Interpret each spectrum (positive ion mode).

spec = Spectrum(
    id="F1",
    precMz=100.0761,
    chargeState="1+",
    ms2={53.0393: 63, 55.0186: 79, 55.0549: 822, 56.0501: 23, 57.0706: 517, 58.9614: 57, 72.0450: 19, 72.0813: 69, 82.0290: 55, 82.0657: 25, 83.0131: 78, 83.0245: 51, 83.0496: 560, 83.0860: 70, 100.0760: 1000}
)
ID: The ion is C5H10NO+. Observed at 257 s.
Peak assignments: m/z 53.0393 C4H5+ loss of CH5NO; m/z 55.0186 C3H3O+ loss of C2H7N; m/z 55.0549 C4H7+ loss of CH3NO; m/z 57.0706 C4H9+ loss of HNCO; m/z 72.0813 C4H10N+ loss of CO; m/z 83.0496 C5H7O+ loss of NH3; m/z 100.0760 precursor

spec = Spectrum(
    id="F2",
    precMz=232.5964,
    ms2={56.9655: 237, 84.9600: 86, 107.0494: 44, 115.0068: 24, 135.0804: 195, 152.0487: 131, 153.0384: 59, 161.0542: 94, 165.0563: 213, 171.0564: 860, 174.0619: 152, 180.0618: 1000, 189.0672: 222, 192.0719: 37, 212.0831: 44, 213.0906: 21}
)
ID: Unknown. Observed at 265 s.

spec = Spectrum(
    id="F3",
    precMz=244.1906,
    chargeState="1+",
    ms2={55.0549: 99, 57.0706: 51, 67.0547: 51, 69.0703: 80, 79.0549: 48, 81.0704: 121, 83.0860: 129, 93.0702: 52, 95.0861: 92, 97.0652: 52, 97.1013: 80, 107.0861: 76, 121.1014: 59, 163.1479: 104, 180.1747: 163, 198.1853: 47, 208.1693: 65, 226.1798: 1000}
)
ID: C13H26NO3+; most likely C13H25NO3 as [M+H]+. No structure assigned. Observed at 270 s.
Chance of each structure for C13H25NO3 [M+H]+: 21% 13-amino-13-oxotridecanoic acid, NC(=O)CCCCCCCCCCCC(=O)O (in silico); 79% none of these
Peak assignments: m/z 55.0549 C4H7+ loss of C9H19NO3; m/z 57.0706 C4H9+ loss of C9H17NO3; m/z 67.0547 C5H7+ loss of C8H19NO3; m/z 69.0703 C5H9+ loss of C8H17NO3; m/z 79.0549 C6H7+ loss of C7H19NO3; m/z 81.0704 C6H9+ loss of C7H17NO3; m/z 83.0860 C6H11+ loss of C7H15NO3; m/z 93.0702 C7H9+ loss of C6H17NO3; m/z 95.0861 C7H11+ loss of C6H15NO3; m/z 97.0652 C6H9O+ loss of C7H17NO2; m/z 97.1013 C7H13+ loss of C6H13NO3; m/z 107.0861 C8H11+ loss of C5H15NO3; m/z 121.1014 C9H13+ loss of C4H13NO3; m/z 163.1479 C12H19+ loss of CH7NO3; m/z 180.1747 C12H22N+ loss of CH2O2 + H2O; m/z 198.1853 C12H24NO+ loss of CH2O2; m/z 208.1693 C13H22NO+ loss of 2 H2O; m/z 226.1798 C13H24NO2+ loss of H2O

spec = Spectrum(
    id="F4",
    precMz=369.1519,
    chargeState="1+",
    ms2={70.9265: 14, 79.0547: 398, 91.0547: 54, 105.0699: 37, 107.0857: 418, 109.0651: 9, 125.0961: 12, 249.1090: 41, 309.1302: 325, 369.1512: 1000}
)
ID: C16H26NaO8+; most likely C16H26O8 as [M+Na]+. No structure assigned. Class: Carboxylic acids and derivatives. Observed at 279 s.
Chance of each structure for C16H26O8 [M+Na]+: 36% 3,6,8-triacetyloxyoctyl acetate, CC(=O)OCCC(CCC(CCOC(C)=O)OC(C)=O)OC(C)=O; 7% [6-acetyloxy-2,5-bis(acetyloxymethyl)hexyl] acetate, CC(=O)OCC(CCC(COC(C)=O)COC(C)=O)COC(C)=O; 6% (3,5,6-triacetyloxy-2-methylheptyl) acetate, CC(=O)OCC(C)C(CC(OC(C)=O)C(C)OC(C)=O)OC(C)=O; 51% none of these
Peak assignments: m/z 79.0547 C6H7+; m/z 91.0547 C7H7+; m/z 105.0699 C8H9+; m/z 107.0857 C8H11+; m/z 249.1090 C12H18NaO4+ loss of C4H8O4; m/z 309.1302 C14H22NaO6+ loss of C2H4O2; m/z 369.1512 precursor

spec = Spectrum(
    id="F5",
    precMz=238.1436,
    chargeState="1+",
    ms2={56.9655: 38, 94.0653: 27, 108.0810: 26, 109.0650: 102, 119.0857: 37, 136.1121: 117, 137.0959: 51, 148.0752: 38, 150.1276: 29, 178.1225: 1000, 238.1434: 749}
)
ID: C13H20NO3+; most likely C13H19NO3 as [M+H]+. No structure assigned. Observed at 284 s.
Peak assignments: m/z 109.0650 C7H9O+ loss of C6H11NO2; m/z 136.1121 C9H14N+ loss of C4H6O3; m/z 137.0959 C9H13O+ loss of C4H7NO2; m/z 178.1225 C11H16NO+ loss of C2H4O2; m/z 238.1434 precursor

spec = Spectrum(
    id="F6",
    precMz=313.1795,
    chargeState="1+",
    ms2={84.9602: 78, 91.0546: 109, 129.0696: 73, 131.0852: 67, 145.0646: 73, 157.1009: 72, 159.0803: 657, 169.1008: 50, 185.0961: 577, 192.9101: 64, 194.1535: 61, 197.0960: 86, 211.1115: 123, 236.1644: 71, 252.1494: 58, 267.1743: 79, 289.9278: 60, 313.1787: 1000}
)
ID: The ion is C20H25O3+. Class: Prenol lipids. Observed at 287 s.
Peak assignments: m/z 91.0546 C7H7+; m/z 129.0696 C10H9+ loss of C10H16O3; m/z 131.0852 C10H11+ loss of C10H14O3; m/z 145.0646 C10H9O+ loss of C10H16O2; m/z 157.1009 C12H13+ loss of C8H12O3; m/z 159.0803 C11H11O+ loss of C9H14O2; m/z 169.1008 C13H13+ loss of C7H12O3; m/z 185.0961 C13H13O+ loss of C7H12O2; m/z 197.0960 C14H13O+ loss of C6H12O2; m/z 211.1115 C15H15O+ loss of C5H10O2; m/z 267.1743 C19H23O+ loss of CH2O2; m/z 313.1787 precursor

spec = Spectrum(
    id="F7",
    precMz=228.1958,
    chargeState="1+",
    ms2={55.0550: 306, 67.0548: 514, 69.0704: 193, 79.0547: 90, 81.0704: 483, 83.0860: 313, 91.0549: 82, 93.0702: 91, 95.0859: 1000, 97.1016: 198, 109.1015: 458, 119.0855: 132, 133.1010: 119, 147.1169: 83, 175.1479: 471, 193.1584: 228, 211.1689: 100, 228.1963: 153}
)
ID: The ion is C13H26NO2+. Observed at 288 s.
Peak assignments: m/z 55.0550 C4H7+ loss of C9H19NO2; m/z 67.0548 C5H7+ loss of C8H19NO2; m/z 69.0704 C5H9+ loss of C8H17NO2; m/z 79.0547 C6H7+ loss of C7H19NO2; m/z 81.0704 C6H9+ loss of C7H17NO2; m/z 83.0860 C6H11+ loss of C7H15NO2; m/z 91.0549 C7H7+ loss of C6H19NO2; m/z 93.0702 C7H9+ loss of C6H17NO2; m/z 95.0859 C7H11+ loss of C6H15NO2; m/z 97.1016 C7H13+ loss of C6H13NO2; m/z 109.1015 C8H13+ loss of C5H13NO2; m/z 119.0855 C9H11+ loss of C4H15NO2; m/z 133.1010 C10H13+ loss of C3H13NO2; m/z 147.1169 C11H15+ loss of C2H11NO2; m/z 175.1479 C13H19+ loss of 2 H2O + NH3; m/z 193.1584 C13H21O+ loss of H2O + NH3; m/z 211.1689 C13H23O2+ loss of NH3; m/z 228.1963 precursor

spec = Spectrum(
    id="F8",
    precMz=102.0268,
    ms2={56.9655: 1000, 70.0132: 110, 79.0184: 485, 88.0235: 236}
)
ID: Not annotated. Observed at 293 s.

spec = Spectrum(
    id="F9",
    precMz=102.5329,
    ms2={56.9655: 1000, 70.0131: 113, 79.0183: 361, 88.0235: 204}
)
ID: Not annotated. Observed at 298 s.

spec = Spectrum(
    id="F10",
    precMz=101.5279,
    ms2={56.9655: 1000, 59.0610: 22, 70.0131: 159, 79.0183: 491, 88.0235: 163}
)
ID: Not annotated. Observed at 313 s.

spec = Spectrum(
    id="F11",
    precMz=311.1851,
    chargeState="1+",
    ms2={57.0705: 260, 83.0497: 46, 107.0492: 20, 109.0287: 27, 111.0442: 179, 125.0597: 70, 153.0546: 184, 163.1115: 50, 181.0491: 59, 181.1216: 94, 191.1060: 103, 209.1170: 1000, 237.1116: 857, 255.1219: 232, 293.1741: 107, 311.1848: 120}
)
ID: The ion is C17H27O5+. Observed at 318 s.
Peak assignments: m/z 57.0705 C4H9+; m/z 83.0497 C5H7O+; m/z 111.0442 C6H7O2+; m/z 125.0597 C7H9O2+ loss of C10H18O3; m/z 153.0546 C8H9O3+ loss of C9H18O2; m/z 163.1115 C11H15O+ loss of C6H12O4; m/z 181.0491 C9H9O4+ loss of C8H18O; m/z 181.1216 C11H17O2+ loss of C6H10O3; m/z 191.1060 C12H15O2+ loss of C5H12O3; m/z 209.1170 C12H17O3+ loss of C5H10O2; m/z 237.1116 C13H17O4+ loss of C4H10O; m/z 293.1741 C17H25O4+ loss of H2O; m/z 311.1848 precursor

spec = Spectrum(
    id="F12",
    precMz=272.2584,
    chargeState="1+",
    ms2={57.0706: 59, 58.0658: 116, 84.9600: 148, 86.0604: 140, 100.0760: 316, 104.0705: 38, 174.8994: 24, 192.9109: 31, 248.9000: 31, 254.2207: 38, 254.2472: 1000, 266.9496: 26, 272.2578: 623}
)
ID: C16H34NO2+; most likely C16H33NO2 as [M+H]+. No structure assigned. Observed at 320 s.
Chance of each structure for C16H33NO2 [M+H]+: 11% CCCCCCCCCCCCN1CCOC(O)C1 (in silico); 89% none of these
Peak assignments: m/z 57.0706 C4H9+; m/z 58.0658 C3H8N+; m/z 86.0604 C4H8NO+ loss of C12H26O; m/z 100.0760 C5H10NO+ loss of C11H24O; m/z 254.2472 C16H32NO+ loss of H2O; m/z 272.2578 precursor

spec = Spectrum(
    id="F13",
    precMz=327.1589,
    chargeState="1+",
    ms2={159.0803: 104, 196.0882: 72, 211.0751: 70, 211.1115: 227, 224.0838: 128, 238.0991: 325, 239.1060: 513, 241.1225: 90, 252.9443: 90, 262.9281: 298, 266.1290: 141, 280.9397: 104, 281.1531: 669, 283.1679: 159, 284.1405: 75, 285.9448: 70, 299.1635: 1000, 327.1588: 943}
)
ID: The ion is C20H23O4+. Observed at 329 s.
Peak assignments: m/z 159.0803 C11H11O+ loss of C9H12O3; m/z 211.0751 C14H11O2+ loss of C6H12O2; m/z 211.1115 C15H15O+ loss of C5H8O3; m/z 224.0838 C15H12O2+•; m/z 238.0991 C16H14O2+•; m/z 239.1060 C16H15O2+ loss of C4H8O2; m/z 241.1225 C16H17O2+ loss of C4H6O2; m/z 281.1531 C19H21O2+ loss of CH2O2; m/z 299.1635 C19H23O3+ loss of CO; m/z 327.1588 precursor

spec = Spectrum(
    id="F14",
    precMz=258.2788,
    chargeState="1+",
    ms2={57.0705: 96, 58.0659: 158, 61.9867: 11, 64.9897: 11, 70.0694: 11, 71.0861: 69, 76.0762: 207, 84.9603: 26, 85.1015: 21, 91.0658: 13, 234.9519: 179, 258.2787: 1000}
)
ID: C16H36NO+; most likely C16H35NO as [M+H]+. No structure assigned. Observed at 330 s.
Chance of each structure for C16H35NO [M+H]+: 18% 2-[methyl(tridecyl)amino]ethanol, CCCCCCCCCCCCCN(C)CCO; 82% none of these
Peak assignments: m/z 57.0705 C4H9+; m/z 58.0659 C3H8N+; m/z 71.0861 C5H11+ loss of C11H25NO; m/z 76.0762 C3H10NO+ loss of C13H26; m/z 85.1015 C6H13+ loss of C10H23NO; m/z 258.2787 precursor

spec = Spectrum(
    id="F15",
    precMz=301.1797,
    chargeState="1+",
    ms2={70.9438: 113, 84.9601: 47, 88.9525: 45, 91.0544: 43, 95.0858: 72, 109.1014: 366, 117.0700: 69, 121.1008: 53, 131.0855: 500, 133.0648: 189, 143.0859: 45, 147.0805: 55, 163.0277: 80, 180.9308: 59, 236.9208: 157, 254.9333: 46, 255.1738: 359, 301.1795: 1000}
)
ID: C19H25O3+; most likely C19H24O3 as [M+H]+. No structure assigned. Observed at 335 s.
Chance of each structure for C19H24O3 [M+H]+: 49% Angustanoic acid G, CC(=O)c1ccc2c(c1)CCC1C(C)(C(=O)O)CCCC21C; 51% none of these
Peak assignments: m/z 91.0544 C7H7+; m/z 95.0858 C7H11+; m/z 109.1014 C8H13+ loss of C11H12O3; m/z 117.0700 C9H9+ loss of C10H16O3; m/z 121.1008 C9H13+ loss of C10H12O3; m/z 131.0855 C10H11+ loss of C9H14O3; m/z 133.0648 C9H9O+ loss of C10H16O2; m/z 143.0859 C11H11+ loss of C8H14O3; m/z 147.0805 C10H11O+ loss of C9H14O2; m/z 255.1738 C18H23O+ loss of CH2O2; m/z 301.1795 precursor

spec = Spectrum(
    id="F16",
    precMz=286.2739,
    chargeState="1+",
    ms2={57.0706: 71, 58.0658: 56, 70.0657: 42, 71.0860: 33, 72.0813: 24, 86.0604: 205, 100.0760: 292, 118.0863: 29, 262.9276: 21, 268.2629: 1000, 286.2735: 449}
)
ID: C17H36NO2+; most likely C17H35NO2 as [M+H]+. No structure assigned. Observed at 338 s.
Peak assignments: m/z 57.0706 C4H9+; m/z 58.0658 C3H8N+; m/z 70.0657 C4H8N+; m/z 86.0604 C4H8NO+; m/z 100.0760 C5H10NO+ loss of C12H26O; m/z 268.2629 C17H34NO+ loss of H2O; m/z 286.2735 precursor

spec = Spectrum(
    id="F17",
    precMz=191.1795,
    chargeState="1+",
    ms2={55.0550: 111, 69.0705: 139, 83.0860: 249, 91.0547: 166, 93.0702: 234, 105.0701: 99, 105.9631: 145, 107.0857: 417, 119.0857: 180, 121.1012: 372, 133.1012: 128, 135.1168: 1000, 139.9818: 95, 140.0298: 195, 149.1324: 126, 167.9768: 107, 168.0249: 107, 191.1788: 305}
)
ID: The ion is C14H23+. Observed at 340 s.
Peak assignments: m/z 55.0550 C4H7+ loss of C10H16; m/z 69.0705 C5H9+ loss of C9H14; m/z 83.0860 C6H11+ loss of C8H12; m/z 91.0547 C7H7+ loss of C7H16; m/z 93.0702 C7H9+ loss of C7H14; m/z 105.0701 C8H9+ loss of C6H14; m/z 107.0857 C8H11+ loss of C6H12; m/z 119.0857 C9H11+ loss of C5H12; m/z 121.1012 C9H13+ loss of C5H10; m/z 133.1012 C10H13+ loss of C4H10; m/z 135.1168 C10H15+ loss of C4H8; m/z 149.1324 C11H17+ loss of C3H6; m/z 191.1788 precursor

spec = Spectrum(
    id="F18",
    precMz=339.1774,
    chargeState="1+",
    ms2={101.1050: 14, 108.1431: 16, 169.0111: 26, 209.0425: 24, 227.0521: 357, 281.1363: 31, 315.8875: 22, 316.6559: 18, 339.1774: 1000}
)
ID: C16H28NaO6+; most likely C16H28O6 as [M+Na]+. No structure assigned. Observed at 344 s.
Peak assignments: m/z 169.0111 C5H6NaO5+ loss of C11H22O; m/z 209.0425 C8H10NaO5+ loss of C8H18O; m/z 227.0521 C8H12NaO6+ loss of C8H16; m/z 281.1363 C13H22NaO5+ loss of C3H6O; m/z 339.1774 precursor

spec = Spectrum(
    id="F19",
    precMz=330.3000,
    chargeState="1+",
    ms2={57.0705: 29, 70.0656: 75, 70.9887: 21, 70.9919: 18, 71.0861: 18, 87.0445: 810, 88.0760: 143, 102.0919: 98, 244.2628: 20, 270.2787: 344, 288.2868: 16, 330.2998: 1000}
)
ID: The ion is C19H40NO3+. Observed at 350 s.
Chance of each structure for C19H39NO3 [M+H]+: 14% CCCCCCCCCCCCCN(CCO)CCOC(C)=O (in silico); 86% none of these
Peak assignments: m/z 70.0656 C4H8N+; m/z 87.0445 C4H7O2+; m/z 88.0760 C4H10NO+; m/z 102.0919 C5H12NO+; m/z 270.2787 C17H36NO+ loss of C2H4O2; m/z 330.2998 precursor

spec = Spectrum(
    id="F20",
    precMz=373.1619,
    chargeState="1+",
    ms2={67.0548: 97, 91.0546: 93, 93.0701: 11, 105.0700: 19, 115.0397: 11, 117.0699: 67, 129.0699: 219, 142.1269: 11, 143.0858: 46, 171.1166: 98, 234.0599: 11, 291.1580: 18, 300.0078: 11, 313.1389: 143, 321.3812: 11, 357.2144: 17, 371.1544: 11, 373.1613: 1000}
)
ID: C19H26NaO6+; most likely C19H26O6 as [M+Na]+. No structure assigned. Observed at 351 s.
Peak assignments: m/z 67.0548 C5H7+; m/z 91.0546 C7H7+; m/z 93.0701 C7H9+; m/z 105.0700 C8H9+; m/z 115.0397 C5H7O3+; m/z 117.0699 C9H9+; m/z 129.0699 C10H9+; m/z 143.0858 C11H11+; m/z 171.1166 C13H15+; m/z 291.1580 C15H24NaO4+ loss of C4H2O2

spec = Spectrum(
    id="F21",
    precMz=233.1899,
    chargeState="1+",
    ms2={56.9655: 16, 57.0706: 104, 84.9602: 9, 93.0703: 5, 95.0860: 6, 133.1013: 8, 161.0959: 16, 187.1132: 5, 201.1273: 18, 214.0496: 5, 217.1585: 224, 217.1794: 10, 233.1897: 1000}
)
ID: The ion is C16H25O+. Observed at 355 s.
Peak assignments: m/z 57.0706 C4H9+ loss of C12H16O; m/z 161.0959 C11H13O+ loss of C5H12; m/z 217.1585 C15H21O+ loss of CH4; m/z 233.1897 precursor

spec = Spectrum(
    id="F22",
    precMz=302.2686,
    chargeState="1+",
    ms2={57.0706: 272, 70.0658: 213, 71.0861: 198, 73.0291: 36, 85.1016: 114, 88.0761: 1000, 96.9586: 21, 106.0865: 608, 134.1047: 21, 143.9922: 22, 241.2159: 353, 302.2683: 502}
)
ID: C17H36NO3+; most likely C17H35NO3 as [M+H]+. No structure assigned. Observed at 356 s.
Chance of each structure for C17H35NO3 [M+H]+: 16% N,N-bis(2-hydroxyethyl)tridecanamide, CCCCCCCCCCCCC(=O)N(CCO)CCO; 84% none of these
Peak assignments: m/z 57.0706 C4H9+; m/z 70.0658 C4H8N+; m/z 71.0861 C5H11+; m/z 85.1016 C6H13+; m/z 88.0761 C4H10NO+; m/z 106.0865 C4H12NO2+ loss of C13H24O; m/z 241.2159 C15H29O2+ loss of C2H7NO; m/z 302.2683 precursor

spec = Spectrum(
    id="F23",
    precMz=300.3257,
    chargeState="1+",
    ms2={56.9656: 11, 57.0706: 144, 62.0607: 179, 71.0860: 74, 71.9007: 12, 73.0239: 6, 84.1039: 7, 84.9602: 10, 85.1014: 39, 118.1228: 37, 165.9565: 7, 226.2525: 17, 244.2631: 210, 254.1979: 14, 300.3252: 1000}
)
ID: The ion is C19H42NO+. Observed at 363 s.
Peak assignments: m/z 57.0706 C4H9+; m/z 62.0607 C2H8NO+; m/z 71.0860 C5H11+; m/z 85.1014 C6H13+; m/z 118.1228 C6H16NO+ loss of C13H26; m/z 226.2525 C15H32N+ loss of C4H10O; m/z 244.2631 C15H34NO+ loss of C4H8; m/z 300.3252 precursor

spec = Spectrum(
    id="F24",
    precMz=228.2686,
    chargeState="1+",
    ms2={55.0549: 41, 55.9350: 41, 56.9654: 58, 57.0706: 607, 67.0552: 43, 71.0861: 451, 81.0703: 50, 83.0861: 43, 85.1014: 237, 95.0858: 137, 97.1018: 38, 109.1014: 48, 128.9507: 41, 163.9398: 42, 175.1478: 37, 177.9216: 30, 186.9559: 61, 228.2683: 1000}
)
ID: The ion is C15H34N+. Class: Organonitrogen compounds. Observed at 365 s.
Peak assignments: m/z 55.0549 C4H7+ loss of C11H27N; m/z 57.0706 C4H9+ loss of C11H25N; m/z 71.0861 C5H11+ loss of C10H23N; m/z 83.0861 C6H11+ loss of C9H23N; m/z 85.1014 C6H13+ loss of C9H21N; m/z 97.1018 C7H13+ loss of C8H21N; m/z 228.2683 precursor

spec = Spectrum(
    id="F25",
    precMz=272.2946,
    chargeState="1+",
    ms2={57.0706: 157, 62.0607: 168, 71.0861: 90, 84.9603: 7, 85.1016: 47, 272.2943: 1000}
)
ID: C17H38NO+; most likely C17H37NO as [M+H]+. No structure assigned. Observed at 365 s.
Chance of each structure for C17H37NO [M+H]+: 12% CCCCCCCCCCCCCC(C)NCCO (in silico); 10% 2-pentadecoxyethanamine, CCCCCCCCCCCCCCCOCCN; 78% none of these
Peak assignments: m/z 57.0706 C4H9+; m/z 62.0607 C2H8NO+; m/z 71.0861 C5H11+; m/z 85.1016 C6H13+ loss of C11H25NO; m/z 272.2943 precursor

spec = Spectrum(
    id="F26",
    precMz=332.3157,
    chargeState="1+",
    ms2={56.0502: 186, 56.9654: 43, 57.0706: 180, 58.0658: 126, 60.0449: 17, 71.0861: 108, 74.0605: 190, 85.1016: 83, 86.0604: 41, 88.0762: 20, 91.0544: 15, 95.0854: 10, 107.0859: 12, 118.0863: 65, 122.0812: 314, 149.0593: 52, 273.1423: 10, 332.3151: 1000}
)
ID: The ion is C19H42NO3+. Observed at 366 s.
Chance of each structure for C19H42NO3 [M]+: 15% CCCCCCCCCCCCCCC[N+](O)(CCO)CCO (in silico); 85% none of these
Peak assignments: m/z 56.0502 C3H6N+; m/z 57.0706 C4H9+; m/z 58.0658 C3H8N+; m/z 60.0449 C2H6NO+; m/z 71.0861 C5H11+; m/z 74.0605 C3H8NO+; m/z 85.1016 C6H13+; m/z 86.0604 C4H8NO+; m/z 88.0762 C4H10NO+; m/z 91.0544 C7H7+; m/z 118.0863 C5H12NO2+; m/z 122.0812 C4H12NO3+; m/z 332.3151 precursor

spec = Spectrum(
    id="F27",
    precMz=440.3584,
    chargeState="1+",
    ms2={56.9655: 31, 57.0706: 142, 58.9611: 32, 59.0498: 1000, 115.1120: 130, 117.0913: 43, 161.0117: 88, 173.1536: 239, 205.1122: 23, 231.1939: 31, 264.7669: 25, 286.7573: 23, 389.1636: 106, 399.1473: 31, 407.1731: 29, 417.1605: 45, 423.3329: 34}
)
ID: C22H50NO7+; most likely C22H46O7 as [M+NH4]+. No structure assigned. Observed at 367 s.
Chance of each structure for C22H46O7 [M+NH4]+: 44% CCCCOCC(C)OCC(C)OCC(C)OCC(C)OCC(C)OCC(C)O; 14% CCCCOC(C)COC(C)COC(C)COC(C)COC(C)COC(C)CO; 5% CC(C)COC(C)COC(C)COC(C)COC(C)COC(C)COC(C)CO; 37% none of these
Peak assignments: m/z 57.0706 C4H9+; m/z 59.0498 C3H7O+; m/z 115.1120 C7H15O+; m/z 117.0913 C6H13O2+; m/z 173.1536 C10H21O2+

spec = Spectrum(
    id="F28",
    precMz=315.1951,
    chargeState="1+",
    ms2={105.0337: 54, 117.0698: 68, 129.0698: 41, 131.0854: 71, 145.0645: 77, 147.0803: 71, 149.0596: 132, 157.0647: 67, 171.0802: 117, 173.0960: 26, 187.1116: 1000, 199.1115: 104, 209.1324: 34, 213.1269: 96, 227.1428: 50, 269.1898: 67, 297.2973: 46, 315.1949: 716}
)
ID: C20H26O3, seen as [M+H]+. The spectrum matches 1,4a-dimethyl-9-oxo-7-propan-2-yl-3,4,10,10a-tetrahydro-2H-phenanthrene-1-carboxylic acid, CC(C)c1ccc2c(c1)C(=O)CC1C(C)(C(=O)O)CCCC21C (MSI level 2). Observed at 367 s.
Peak assignments: m/z 117.0698 C9H9+ loss of C11H18O3; m/z 129.0698 C10H9+ loss of C10H18O3; m/z 131.0854 C10H11+ loss of C10H16O3; m/z 145.0645 C10H9O+ loss of C10H18O2; m/z 147.0803 C10H11O+ loss of C10H16O2; m/z 157.0647 C11H9O+ loss of C9H18O2; m/z 171.0802 C12H11O+ loss of C8H16O2; m/z 173.0960 C12H13O+ loss of C8H14O2; m/z 187.1116 C13H15O+ loss of C7H12O2; m/z 199.1115 C14H15O+ loss of C6H12O2; m/z 209.1324 C16H17+ loss of C4H10O3; m/z 213.1269 C15H17O+ loss of C5H10O2; m/z 227.1428 C16H19O+ loss of C4H8O2; m/z 269.1898 C19H25O+ loss of CH2O2; m/z 315.1949 precursor

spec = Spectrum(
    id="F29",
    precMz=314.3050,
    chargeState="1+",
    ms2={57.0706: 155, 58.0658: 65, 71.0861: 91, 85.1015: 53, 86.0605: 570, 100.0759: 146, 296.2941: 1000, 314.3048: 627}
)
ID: C19H40NO2+; most likely C19H39NO2 as [M+H]+. No structure assigned. Observed at 371 s.
Peak assignments: m/z 57.0706 C4H9+; m/z 58.0658 C3H8N+; m/z 71.0861 C5H11+; m/z 85.1015 C6H13+; m/z 86.0605 C4H8NO+; m/z 100.0759 C5H10NO+; m/z 296.2941 C19H38NO+ loss of H2O; m/z 314.3048 precursor

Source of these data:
MS platform: Q Exactive Plus
Study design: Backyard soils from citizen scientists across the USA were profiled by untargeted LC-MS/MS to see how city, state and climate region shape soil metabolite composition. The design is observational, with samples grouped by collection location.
Material: backyard soil
Setting: city: Norman
Method: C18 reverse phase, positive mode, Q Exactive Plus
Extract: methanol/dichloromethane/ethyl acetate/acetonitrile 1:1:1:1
State: OK
Title: Universtiy of Oklahoma USA soils 2019
